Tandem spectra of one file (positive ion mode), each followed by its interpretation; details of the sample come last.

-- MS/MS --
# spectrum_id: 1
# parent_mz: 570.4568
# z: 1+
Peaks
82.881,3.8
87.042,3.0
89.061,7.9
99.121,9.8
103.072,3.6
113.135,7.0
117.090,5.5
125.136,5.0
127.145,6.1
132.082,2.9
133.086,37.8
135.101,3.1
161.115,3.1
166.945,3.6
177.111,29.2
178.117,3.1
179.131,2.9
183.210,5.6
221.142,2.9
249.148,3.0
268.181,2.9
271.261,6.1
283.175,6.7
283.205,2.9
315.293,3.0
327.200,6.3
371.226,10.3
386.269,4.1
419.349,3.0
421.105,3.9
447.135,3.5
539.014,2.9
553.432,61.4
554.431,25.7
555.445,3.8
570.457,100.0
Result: The ion is C29H64NO9+. Likely class: Organooxygen compounds. Confidence 0.97. Retention time: 430 s.
Peaks:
570.457 precursor
554.431 C28H60NO9+ loss of CH4
553.432 C29H61O9+ loss of NH3
371.226 C16H35O9+
327.200 C14H31O8+
283.205 C20H27O+
283.175 C12H27O7+
271.261 C17H35O2+
249.148 C15H21O3+
183.210 C13H27+
177.111 C8H17O4+
135.101 C6H15O3+
133.086 C6H13O3+
117.090 C6H13O2+
89.061 C4H9O2+

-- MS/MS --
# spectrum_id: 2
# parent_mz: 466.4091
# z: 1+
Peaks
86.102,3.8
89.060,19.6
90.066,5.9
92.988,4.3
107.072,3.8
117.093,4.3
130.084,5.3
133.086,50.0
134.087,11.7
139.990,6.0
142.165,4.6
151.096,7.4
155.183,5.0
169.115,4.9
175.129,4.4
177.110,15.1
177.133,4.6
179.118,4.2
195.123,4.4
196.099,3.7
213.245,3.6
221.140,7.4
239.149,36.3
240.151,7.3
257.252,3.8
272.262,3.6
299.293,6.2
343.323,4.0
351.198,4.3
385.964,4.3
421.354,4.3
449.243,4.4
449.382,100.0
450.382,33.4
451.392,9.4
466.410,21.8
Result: The ion is C25H56NO6+. Likely class: Organooxygen compounds. Confidence 0.99. Retention time: 475 s.
Peaks:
466.410 precursor
450.382 C24H52NO6+ loss of CH4
449.382 C25H53O6+ loss of NH3
421.354 C23H49O6+ loss of C2H7N
239.149 C10H23O6+
195.123 C8H19O5+
151.096 C6H15O4+

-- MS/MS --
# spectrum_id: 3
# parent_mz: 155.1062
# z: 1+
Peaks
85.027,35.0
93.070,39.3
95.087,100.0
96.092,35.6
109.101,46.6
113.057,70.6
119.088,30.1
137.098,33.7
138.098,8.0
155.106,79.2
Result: C9H15O2+; most likely C9H14O2 as [M+H]+. No structure assigned. Likely class: Lactones. Confidence 0.97. Retention time: 234 s.
Chance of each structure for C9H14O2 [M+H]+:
Octahydrocoumarin, trans-(-)-, O=C1CCC2CCCCC2O1: 0.33
5-pent-1-enyloxolan-2-one, CCCC=CC1CCC(=O)O1: 0.18
5-(3-methylbut-1-enyl)oxolan-2-one, CC(C)C=CC1CCC(=O)O1: 0.05
5-(2,2-dimethylcyclopropyl)oxolan-2-one, CC1(C)CC1C1CCC(=O)O1: 0.03
not listed: 0.41
Peaks:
155.106 precursor
109.101 C8H13+ loss of CH2O2
95.087 C7H11+ loss of C2H4O2
93.070 C7H9+ loss of C2H6O2
85.027 C4H5O2+ loss of C5H10

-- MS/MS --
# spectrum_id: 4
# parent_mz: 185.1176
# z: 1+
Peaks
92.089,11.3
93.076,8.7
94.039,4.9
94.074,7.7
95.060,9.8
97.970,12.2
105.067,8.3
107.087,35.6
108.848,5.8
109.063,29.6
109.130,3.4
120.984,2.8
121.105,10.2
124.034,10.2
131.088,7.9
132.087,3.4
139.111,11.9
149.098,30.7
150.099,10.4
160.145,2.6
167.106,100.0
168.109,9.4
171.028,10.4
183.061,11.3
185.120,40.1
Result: C10H17O3+; most likely C10H16O3 as [M+H]+. No structure assigned. Confidence 0.92. Retention time: 199 s.
Chance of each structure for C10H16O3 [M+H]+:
3-isopropenyl-6-oxoheptanoic acid, C=C(C)C(CCC(C)=O)CC(=O)O: 0.26
CC1=CC(=O)OC(CC(C)C)C1O: 0.09
4,4-dimethyl-5-(3-oxobutyl)oxolan-2-one, CC(=O)CCC1OC(=O)CC1(C)C: 0.04
not listed: 0.61
Peaks:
167.106 C10H15O2+ loss of H2O
139.111 C9H15O+ loss of CH2O2
109.063 C7H9O+ loss of C3H8O2
107.087 C8H11+ loss of C2H6O3

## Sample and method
Source: Homo sapiens
MS platform: maXis
Run details: time: week 8; treatment: personal products resumed; material: skin swab, Armpit; clinical group: healthy; method: C18 positive ESI, maXis Q-TOF
Study: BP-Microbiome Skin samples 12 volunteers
